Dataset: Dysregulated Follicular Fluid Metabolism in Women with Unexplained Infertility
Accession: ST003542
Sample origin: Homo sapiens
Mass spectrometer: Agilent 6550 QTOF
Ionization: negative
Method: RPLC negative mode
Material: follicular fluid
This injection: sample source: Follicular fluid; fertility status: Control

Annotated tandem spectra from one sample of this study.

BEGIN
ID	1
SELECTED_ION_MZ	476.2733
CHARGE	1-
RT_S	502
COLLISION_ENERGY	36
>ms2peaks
140.011 9 "C2H7NO4P-"
152.994 10 "C3H6O5P-"
196.037 11 "C5H11NO5P-"
224.065 10
253.213 100
254.216 17
279.229 86
280.232 21
397.270 5
END
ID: Fragments are those of a lysophosphatidylethanolamine. Mass fits LPE 18:2, C23H44NO7P, as [M-H]-.

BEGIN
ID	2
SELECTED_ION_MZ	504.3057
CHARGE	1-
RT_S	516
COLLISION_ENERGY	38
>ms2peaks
152.993 5
168.042 7 "C4H11NO4P-"
224.065 8
279.230 100 "C18H31O2-"
280.233 21
END
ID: Ion C25H47NO7P-, likely [M-H]- of C25H48NO7P; structure open. Likely class: Glycerophospholipids. Estimated probability 0.96.
Chance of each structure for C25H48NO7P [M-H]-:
- CCCCCC=CCC=CCCCCCCCC(=O)OCC(O)COP(=O)(O)OCCN(C)C (in silico) 13%
- CCCCCC=CCC=CCCCCCCCC(=O)OC(CO)COP(=O)(O)OCCN(C)C 13%
- something else 74%

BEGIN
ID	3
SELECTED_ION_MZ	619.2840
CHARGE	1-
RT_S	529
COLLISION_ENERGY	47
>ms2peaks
102.953 8
116.010 4
152.992 100
222.981 5
234.000 5
240.968 8
241.010 60 "C6H10O8P-"
244.095 6
259.010 4
259.236 7
303.192 12 "C19H27O3-"
303.229 44 "C20H31O2-"
304.234 12
315.025 6 "C12H12O8P-"
315.049 5 "C16H11O7-"
336.995 4
END
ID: Level 3: LPI 20:4 | C29H49O12P | [M-H]-.

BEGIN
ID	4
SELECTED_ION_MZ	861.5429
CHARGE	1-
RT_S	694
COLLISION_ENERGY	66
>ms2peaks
129.014 5
152.993 44
168.039 26
222.993 8
223.979 6
241.009 66 "C6H10O8P-"
242.008 5
259.020 5 "C6H12O9P-"
261.214 4
279.228 64
280.232 12
281.244 100
282.247 8
283.259 98
284.261 25
285.263 4
315.037 7
END
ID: Head-group and chain ions give phosphatidylinositol: PI 18:1_18:1, C45H83O13P, [M-H]-.
